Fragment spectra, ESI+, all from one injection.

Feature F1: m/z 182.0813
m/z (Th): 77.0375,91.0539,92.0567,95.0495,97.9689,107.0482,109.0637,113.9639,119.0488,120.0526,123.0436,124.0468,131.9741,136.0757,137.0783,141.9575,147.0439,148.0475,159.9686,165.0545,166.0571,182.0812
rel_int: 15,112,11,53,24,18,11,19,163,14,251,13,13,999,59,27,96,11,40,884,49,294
ann: -,C7H7+ (C2H5NO3 lost),-,C6H7O+ (C3H5NO2 lost),-,C7H7O+ (C2H5NO2 lost),C7H9O+ (C2H3NO2 lost),-,C8H7O+ (CH5NO2 lost),-,C7H7O2+ (C2H5NO lost),-,-,C8H10NO+ (CH2O2 lost),-,-,C9H7O2+ (H2O + NH3 lost),-,-,C9H9O3+ (NH3 lost),-,C9H12NO3+ precursor
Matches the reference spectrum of Tyrosine. Formula C9H11NO3, ion [M+H]+, structure c1(O)ccc(CC(N)C(=O)O)cc1. Class: Organic acids and derivatives > Carboxylic acids and derivatives. Elutes at 33 s.

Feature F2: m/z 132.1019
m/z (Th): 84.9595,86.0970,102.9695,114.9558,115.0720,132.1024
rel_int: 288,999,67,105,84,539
ann: -,C5H12N+ (CH2O2 lost),-,-,-,C6H14NO2+ precursor
C6H14NO2+; most likely C6H13NO2 as [M+H]+. No structure assigned. Elutes at 98 s.
Possible structures for C6H13NO2 [M+H]+ (probability): Isoleucine, CCC(C)C(N)C(=O)O, p=27%; Leucine, CC(C)CC(N)C(=O)O, p=5%; (2-amino-3-methylbutan-2-yl) formate, CC(C)C(C)(N)OC=O, p=3%; not listed, p=65%

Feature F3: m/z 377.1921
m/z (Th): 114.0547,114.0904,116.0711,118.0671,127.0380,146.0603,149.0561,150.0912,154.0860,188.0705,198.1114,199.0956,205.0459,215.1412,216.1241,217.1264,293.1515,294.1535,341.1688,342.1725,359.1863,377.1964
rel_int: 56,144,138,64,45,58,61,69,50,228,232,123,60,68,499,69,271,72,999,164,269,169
ann: C5H8NO2+,C6H12NO+,C5H10NO2+,-,C6H7O3+,C9H8NO+,C4H9N2O4+,C9H12NO+,C8H12NO2+,C11H10NO2+,C10H16NO3+,C10H15O4+,C6H9N2O6+,-,-,-,-,-,C16H25N2O6+ (2 H2O lost),-,-,-
C16H29N2O8+; most likely C16H28N2O8 as [M+H]+. No structure assigned. Likely class: Carboxylic acids and derivatives. Elutes at 153 s.

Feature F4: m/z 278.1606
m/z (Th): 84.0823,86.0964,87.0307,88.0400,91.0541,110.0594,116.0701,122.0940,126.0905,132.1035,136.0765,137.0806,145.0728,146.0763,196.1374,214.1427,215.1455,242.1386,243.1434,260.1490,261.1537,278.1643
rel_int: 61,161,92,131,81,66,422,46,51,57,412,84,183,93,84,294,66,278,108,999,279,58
ann: -,C5H12N+,-,C3H6NO2+,C7H7+,C6H8NO+,C5H10NO2+,-,C7H12NO+,-,-,-,-,-,-,C11H20NO3+ (CH2O2 + H2O lost),-,C12H20NO4+ (2 H2O lost),-,C12H22NO5+ (H2O lost),-,-
C12H24NO6+; most likely C12H23NO6 as [M+H]+. No structure assigned. Elutes at 152 s.

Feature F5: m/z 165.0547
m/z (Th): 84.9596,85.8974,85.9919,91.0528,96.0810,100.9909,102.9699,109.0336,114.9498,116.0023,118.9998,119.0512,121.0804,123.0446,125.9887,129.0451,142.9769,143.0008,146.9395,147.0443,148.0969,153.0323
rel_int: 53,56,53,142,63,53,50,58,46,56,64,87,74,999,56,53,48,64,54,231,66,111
ann: -,-,-,-,-,-,-,-,-,-,-,-,-,C7H7O2+ (C2H2O lost),-,-,-,-,-,C9H7O2+ (H2O lost),-,-
Composition C9H9O3+; not identified further. Elutes at 155 s.

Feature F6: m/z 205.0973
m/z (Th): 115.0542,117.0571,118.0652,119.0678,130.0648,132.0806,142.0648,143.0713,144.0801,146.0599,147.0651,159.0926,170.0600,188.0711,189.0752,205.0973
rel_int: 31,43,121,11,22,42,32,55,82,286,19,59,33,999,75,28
ann: C9H7+ (C2H6N2O2 lost),-,C8H8N+ (C3H5NO2 lost),-,C9H8N+ (C2H5NO2 lost),C9H10N+ (C2H3NO2 lost),C10H8N+ (CH5NO2 lost),-,C10H10N+ (CH3NO2 lost),C9H8NO+ (C2H5NO lost),-,-,C11H8NO+ (H2O + NH3 lost),C11H10NO2+ (NH3 lost),-,C11H13N2O2+ precursor
Putatively Tryptophan (C11H12N2O2, [M+H]+): NC(Cc1c[nH]c2ccccc12)C(=O)O The isomer O=C(O)CNCc1c[nH]c2ccccc12 fits about as well. (Organoheterocyclic compounds / Indoles and derivatives). Elutes at 152 s.

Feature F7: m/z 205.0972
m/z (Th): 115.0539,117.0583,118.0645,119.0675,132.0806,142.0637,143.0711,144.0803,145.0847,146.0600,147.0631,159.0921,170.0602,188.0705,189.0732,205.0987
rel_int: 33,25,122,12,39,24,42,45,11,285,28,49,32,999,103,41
ann: C9H7+ (C2H6N2O2 lost),-,C8H8N+ (C3H5NO2 lost),-,C9H10N+ (C2H3NO2 lost),-,-,C10H10N+ (CH3NO2 lost),-,C9H8NO+ (C2H5NO lost),-,C10H11N2+ (CH2O2 lost),C11H8NO+ (H2O + NH3 lost),C11H10NO2+ (NH3 lost),-,C11H13N2O2+ precursor
C11H12N2O2, seen as [M+H]+. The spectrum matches Tryptophan, NC(Cc1c[nH]c2ccccc12)C(=O)O (MSI level 2). Ambiguous: O=C(O)CNCc1c[nH]c2ccccc12 fits too. Elutes at 152 s.

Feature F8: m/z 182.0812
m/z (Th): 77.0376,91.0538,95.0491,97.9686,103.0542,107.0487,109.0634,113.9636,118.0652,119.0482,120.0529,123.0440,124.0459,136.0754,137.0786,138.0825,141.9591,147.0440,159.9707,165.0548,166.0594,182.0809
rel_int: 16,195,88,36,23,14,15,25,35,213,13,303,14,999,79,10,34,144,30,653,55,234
ann: -,C7H7+ (C2H5NO3 lost),C6H7O+ (C3H5NO2 lost),-,-,-,-,-,-,C8H7O+ (CH5NO2 lost),-,C7H7O2+ (C2H5NO lost),-,C8H10NO+ (CH2O2 lost),-,-,-,C9H7O2+ (H2O + NH3 lost),-,C9H9O3+ (NH3 lost),-,C9H12NO3+ precursor
Composition C9H12NO3+; not identified further. Likely class: Carboxylic acids and derivatives. Elutes at 32 s.

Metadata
Source: Homo sapiens
Acquired on: maXis
Sample: material: stool; extract: ethanol extraction; recent antibiotic use: <6 months
Project: CMI - UVA Fecal Metabolomics 10.11.2018
